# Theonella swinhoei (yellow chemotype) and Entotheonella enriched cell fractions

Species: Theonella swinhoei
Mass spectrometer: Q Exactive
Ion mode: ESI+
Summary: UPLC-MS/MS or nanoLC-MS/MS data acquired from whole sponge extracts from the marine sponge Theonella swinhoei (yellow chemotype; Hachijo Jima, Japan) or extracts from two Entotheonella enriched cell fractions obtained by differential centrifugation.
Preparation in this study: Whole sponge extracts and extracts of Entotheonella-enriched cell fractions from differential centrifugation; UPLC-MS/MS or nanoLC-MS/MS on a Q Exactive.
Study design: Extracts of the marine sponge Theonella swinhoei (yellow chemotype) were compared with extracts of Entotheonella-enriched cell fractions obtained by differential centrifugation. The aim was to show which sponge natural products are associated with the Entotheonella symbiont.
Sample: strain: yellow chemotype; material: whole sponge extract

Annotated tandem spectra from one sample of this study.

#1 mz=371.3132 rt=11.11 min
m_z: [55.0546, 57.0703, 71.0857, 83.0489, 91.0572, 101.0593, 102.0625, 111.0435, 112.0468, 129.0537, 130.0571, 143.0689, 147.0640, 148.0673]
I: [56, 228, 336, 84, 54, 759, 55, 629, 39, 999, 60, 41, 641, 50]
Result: [M+H]+ of Di(2-ethylhexyl) adipate (C22H42O4); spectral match. CCCCC(CC)COC(=O)CCCCC(=O)OCC(CC)CCCC. (Lipids and lipid-like molecules / Fatty Acyls).
Peak assignments: 147.0640 = C6H11O4+; 129.0537 = C6H9O3+; 111.0435 = C6H7O2+; 101.0593 = C5H9O2+; 83.0489 = C5H7O+; 71.0857 = C5H11+; 57.0703 = C4H9+ (piece *CCCC); 55.0546 = C4H7+

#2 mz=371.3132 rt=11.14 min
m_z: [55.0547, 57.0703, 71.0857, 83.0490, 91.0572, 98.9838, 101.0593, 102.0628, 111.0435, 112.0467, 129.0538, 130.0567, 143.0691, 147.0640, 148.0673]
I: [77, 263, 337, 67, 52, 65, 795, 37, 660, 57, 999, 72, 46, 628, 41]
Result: Level 2: Di(2-ethylhexyl) adipate | C22H42O4 | [M+H]+ | CCCCC(CC)COC(=O)CCCCC(=O)OCC(CC)CCCC. Class: Lipids and lipid-like molecules > Fatty Acyls.
Peak assignments: 147.0640 = C6H11O4+; 129.0538 = C6H9O3+; 111.0435 = C6H7O2+; 101.0593 = C5H9O2+; 83.0490 = C5H7O+; 71.0857 = C5H11+; 57.0703 = C4H9+ (piece *CCCC); 55.0547 = C4H7+

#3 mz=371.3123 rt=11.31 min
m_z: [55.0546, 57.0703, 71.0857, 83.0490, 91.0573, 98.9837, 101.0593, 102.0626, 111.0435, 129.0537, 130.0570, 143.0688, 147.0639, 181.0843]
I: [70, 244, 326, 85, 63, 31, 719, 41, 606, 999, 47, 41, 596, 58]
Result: [M+H]+ of Di(2-ethylhexyl) adipate (C22H42O4); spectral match. CCCCC(CC)COC(=O)CCCCC(=O)OCC(CC)CCCC.
Peak assignments: 147.0639 = C6H11O4+; 129.0537 = C6H9O3+; 111.0435 = C6H7O2+; 101.0593 = C5H9O2+; 83.0490 = C5H7O+; 71.0857 = C5H11+; 57.0703 = C4H9+ (piece *CCCC); 55.0546 = C4H7+

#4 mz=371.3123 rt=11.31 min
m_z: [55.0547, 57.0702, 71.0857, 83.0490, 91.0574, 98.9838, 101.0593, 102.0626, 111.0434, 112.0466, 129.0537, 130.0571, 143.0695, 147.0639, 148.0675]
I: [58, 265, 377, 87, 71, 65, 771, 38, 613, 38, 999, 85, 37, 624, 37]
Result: Level 2: Di(2-ethylhexyl) adipate | C22H42O4 | [M+H]+ | CCCCC(CC)COC(=O)CCCCC(=O)OCC(CC)CCCC Stereochemistry is not determined. Class: Lipids and lipid-like molecules / Fatty Acyls.
Peak assignments: 147.0639 = C6H11O4+; 129.0537 = C6H9O3+; 111.0434 = C6H7O2+; 101.0593 = C5H9O2+; 83.0490 = C5H7O+; 71.0857 = C5H11+; 57.0702 = C4H9+ (piece *CCCC); 55.0547 = C4H7+

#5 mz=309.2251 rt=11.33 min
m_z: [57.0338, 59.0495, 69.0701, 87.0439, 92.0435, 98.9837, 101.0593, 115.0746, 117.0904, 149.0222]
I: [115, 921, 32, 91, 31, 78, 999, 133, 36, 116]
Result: Likely formula C15H32O6 ([M+H]+, ion C15H33O6+).
Peak assignments: 115.0746 = C6H11O2+; 101.0593 = C5H9O2+; 87.0439 = C4H7O2+; 59.0495 = C3H7O+; 57.0338 = C3H5O+
Possible structures for C15H32O6 [M+H]+ (probability): PPG (5), CC(O)COC(C)COC(C)COC(C)COC(C)CO, p=0.08; CC(O)COC(C)COCC(C)OCC(C)OCC(C)O, p=0.04; other, p=0.88

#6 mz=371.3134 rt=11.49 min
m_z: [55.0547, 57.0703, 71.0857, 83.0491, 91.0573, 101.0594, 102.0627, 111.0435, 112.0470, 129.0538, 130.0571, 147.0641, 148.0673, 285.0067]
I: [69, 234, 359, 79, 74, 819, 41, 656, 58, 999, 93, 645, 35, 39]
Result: [M+H]+ of Di(2-ethylhexyl) adipate (C22H42O4); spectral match. O=C(CCCCC(=O)OCC(CC)CCCC)OCC(CC)CCCC.
Peak assignments: 147.0641 = C6H11O4+; 129.0538 = C6H9O3+; 111.0435 = C6H7O2+; 101.0594 = C5H9O2+; 83.0491 = C5H7O+; 71.0857 = C5H11+; 57.0703 = C4H9+ (piece *CCCC); 55.0547 = C4H7+

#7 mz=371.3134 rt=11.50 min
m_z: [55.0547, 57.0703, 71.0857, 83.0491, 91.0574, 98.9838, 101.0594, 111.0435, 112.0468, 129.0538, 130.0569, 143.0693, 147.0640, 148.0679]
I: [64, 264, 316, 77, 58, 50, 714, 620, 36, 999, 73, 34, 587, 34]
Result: C22H42O4, seen as [M+H]+. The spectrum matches Di(2-ethylhexyl) adipate, CCCCC(CC)COC(=O)CCCCC(=O)OCC(CC)CCCC (MSI level 2).
Peak assignments: 147.0640 = C6H11O4+; 129.0538 = C6H9O3+; 111.0435 = C6H7O2+; 101.0594 = C5H9O2+; 83.0491 = C5H7O+; 71.0857 = C5H11+; 57.0703 = C4H9+ (piece *CCCC); 55.0547 = C4H7+

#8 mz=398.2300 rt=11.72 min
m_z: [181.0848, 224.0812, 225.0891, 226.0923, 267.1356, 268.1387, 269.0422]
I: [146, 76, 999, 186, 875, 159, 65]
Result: Ion formula C24H32NO4+; adduct and structure open.
Peak assignments: 267.1356 = C18H19O2+; 225.0891 = C15H13O2+; 181.0848 = C10H13O3+

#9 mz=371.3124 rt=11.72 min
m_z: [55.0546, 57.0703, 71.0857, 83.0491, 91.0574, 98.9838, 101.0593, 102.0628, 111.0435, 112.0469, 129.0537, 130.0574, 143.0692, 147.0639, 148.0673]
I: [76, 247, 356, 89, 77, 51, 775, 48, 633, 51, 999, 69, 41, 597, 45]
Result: [M+H]+ of Di(2-ethylhexyl) adipate (C22H42O4); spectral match. CCCCC(CC)COC(=O)CCCCC(=O)OCC(CC)CCCC. Class: Fatty Acyls.
Peak assignments: 147.0639 = C6H11O4+; 129.0537 = C6H9O3+; 111.0435 = C6H7O2+; 101.0593 = C5H9O2+; 83.0491 = C5H7O+; 71.0857 = C5H11+; 57.0703 = C4H9+ (piece *CCCC); 55.0546 = C4H7+

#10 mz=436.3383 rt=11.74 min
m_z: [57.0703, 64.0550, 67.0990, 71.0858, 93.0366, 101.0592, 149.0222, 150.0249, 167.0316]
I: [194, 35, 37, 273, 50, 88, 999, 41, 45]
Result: Likely formula C26H42O4 ([M+NH4]+, ion C26H46NO4+). Class: Benzene and substituted derivatives.
Peak assignments: 149.0222 = C8H5O3+; 101.0592 = C5H9O2+; 71.0858 = C5H11+; 57.0703 = C4H9+
Possible structures for C26H42O4 [M+NH4]+ (probability): Dinonyl phthalate, CCCCCCCCCOC(=O)c1ccccc1C(=O)OCCCCCCCCC, p=0.11; Octyl decyl phthalate, CCCCCCCCCCOC(=O)c1ccccc1C(=O)OCCCCCCCC, p=0.05; 1-O-heptyl 2-O-undecyl benzene-1,2-dicarboxylate, CCCCCCCCCCCOC(=O)c1ccccc1C(=O)OCCCCCCC, p=0.04; bis(2-ethylheptyl) benzene-1,2-dicarboxylate, CCCCCC(CC)COC(=O)c1ccccc1C(=O)OCC(CC)CCCCC, p=0.03; other, p=0.77

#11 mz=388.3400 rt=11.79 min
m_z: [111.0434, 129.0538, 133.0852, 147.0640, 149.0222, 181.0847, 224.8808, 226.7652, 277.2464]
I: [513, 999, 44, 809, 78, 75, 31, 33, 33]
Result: Ion formula C22H46NO4+; adduct and structure open.
Peak assignments: 147.0640 = C6H11O4+; 129.0538 = C6H9O3+; 111.0434 = C6H7O2+

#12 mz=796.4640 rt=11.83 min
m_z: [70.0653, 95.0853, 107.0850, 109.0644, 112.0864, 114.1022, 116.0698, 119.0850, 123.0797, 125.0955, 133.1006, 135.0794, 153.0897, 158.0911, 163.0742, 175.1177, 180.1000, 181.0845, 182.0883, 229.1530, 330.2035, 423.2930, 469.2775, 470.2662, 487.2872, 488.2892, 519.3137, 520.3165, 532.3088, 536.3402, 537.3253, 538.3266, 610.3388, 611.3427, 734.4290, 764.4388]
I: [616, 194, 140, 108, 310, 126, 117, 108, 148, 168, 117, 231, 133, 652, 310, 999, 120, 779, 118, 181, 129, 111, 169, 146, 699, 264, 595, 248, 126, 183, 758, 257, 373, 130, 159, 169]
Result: Likely formula C39H65N5O12 ([M+H]+, ion C39H66N5O12+).
Peak assignments: 764.4388 = C38H62N5O11+ (loss of CH4O); 734.4290 = C37H60N5O10+ (loss of C2H6O2); 610.3388 = C26H50N4O12+•; 229.1530 = C11H21N2O3+; 181.0845 = C10H13O3+; 180.1000 = C8H12N4O+•; 175.1177 = C6H15N4O2+; 163.0742 = C10H11O2+; 158.0911 = C6H12N3O2+; 153.0897 = C9H13O2+; 135.0794 = C9H11O+; 133.1006 = C10H13+; 125.0955 = C8H13O+; 123.0797 = C8H11O+; 119.0850 = C9H11+; 116.0698 = C5H10NO2+; 114.1022 = C5H12N3+; 112.0864 = C5H10N3+; 109.0644 = C7H9O+; 107.0850 = C8H11+; 95.0853 = C7H11+; 70.0653 = C4H8N+
Possible structures for C39H65N5O12 [M+H]+ (probability): dihydroonnamide A, C=C1CC(OC)(C(O)C(=O)NC2OCOC3C2OC(CC(O)CCCCCC=CC=CC(=O)NC(CCCNC(=N)N)C(=O)O)C(C)(C)C3OC)OC(C)C1C, p=0.49; other, p=0.51

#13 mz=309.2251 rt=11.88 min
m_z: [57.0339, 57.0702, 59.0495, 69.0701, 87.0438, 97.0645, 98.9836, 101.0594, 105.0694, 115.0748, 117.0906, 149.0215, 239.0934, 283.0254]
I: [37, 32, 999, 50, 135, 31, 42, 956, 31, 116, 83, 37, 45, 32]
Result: Likely formula C15H32O6 ([M+H]+, ion C15H33O6+). Class: Organooxygen compounds.
Peak assignments: 117.0906 = C6H13O2+; 115.0748 = C6H11O2+; 101.0594 = C5H9O2+; 87.0438 = C4H7O2+; 69.0701 = C5H9+; 59.0495 = C3H7O+
Possible structures for C15H32O6 [M+H]+ (probability): PPG (5), CC(O)COC(C)COC(C)COC(C)COC(C)CO, p=0.08; CC(O)COC(C)COCC(C)OCC(C)OCC(C)O, p=0.04; other, p=0.88

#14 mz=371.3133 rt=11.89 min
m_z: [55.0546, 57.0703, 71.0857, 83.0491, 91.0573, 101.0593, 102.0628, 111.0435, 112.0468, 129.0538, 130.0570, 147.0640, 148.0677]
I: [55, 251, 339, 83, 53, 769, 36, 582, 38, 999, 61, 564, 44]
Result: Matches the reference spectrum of Di(2-ethylhexyl) adipate. Formula C22H42O4, ion [M+H]+, structure CCCCC(CC)COC(=O)CCCCC(=O)OCC(CC)CCCC.
Peak assignments: 147.0640 = C6H11O4+; 129.0538 = C6H9O3+; 111.0435 = C6H7O2+; 101.0593 = C5H9O2+; 83.0491 = C5H7O+; 71.0857 = C5H11+; 57.0703 = C4H9+ (piece *CCCC); 55.0546 = C4H7+

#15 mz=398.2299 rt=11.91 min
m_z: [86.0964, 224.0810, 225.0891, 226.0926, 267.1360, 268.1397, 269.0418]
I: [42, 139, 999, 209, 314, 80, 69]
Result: Ion formula C24H32NO4+; adduct and structure open.
Peak assignments: 267.1360 = C18H19O2+; 225.0891 = C15H13O2+; 86.0964 = C5H12N+

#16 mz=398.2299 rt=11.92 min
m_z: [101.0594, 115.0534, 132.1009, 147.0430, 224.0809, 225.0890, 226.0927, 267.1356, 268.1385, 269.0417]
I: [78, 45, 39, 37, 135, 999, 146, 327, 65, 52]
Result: Ion formula C24H32NO4+; adduct and structure open.
Peak assignments: 225.0890 = C15H13O2+; 115.0534 = C9H7+; 101.0594 = C5H9O2+

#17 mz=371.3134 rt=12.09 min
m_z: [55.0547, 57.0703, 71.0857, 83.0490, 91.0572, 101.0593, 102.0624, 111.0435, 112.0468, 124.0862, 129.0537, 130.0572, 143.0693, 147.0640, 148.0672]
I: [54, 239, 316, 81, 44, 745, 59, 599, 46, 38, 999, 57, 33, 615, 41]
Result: [M+H]+, C22H42O4, CCCCC(CC)COC(=O)CCCCC(=O)OCC(CC)CCCC, Di(2-ethylhexyl) adipate [level 2].
Peak assignments: 147.0640 = C6H11O4+; 129.0537 = C6H9O3+; 111.0435 = C6H7O2+; 101.0593 = C5H9O2+; 83.0490 = C5H7O+; 71.0857 = C5H11+; 57.0703 = C4H9+ (piece *CCCC); 55.0547 = C4H7+

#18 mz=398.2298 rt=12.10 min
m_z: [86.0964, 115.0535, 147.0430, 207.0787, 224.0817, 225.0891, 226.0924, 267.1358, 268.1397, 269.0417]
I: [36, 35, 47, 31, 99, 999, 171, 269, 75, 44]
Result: Ion formula C24H32NO4+; adduct and structure open.
Peak assignments: 267.1358 = C18H19O2+; 225.0891 = C15H13O2+; 147.0430 = C9H7O2+
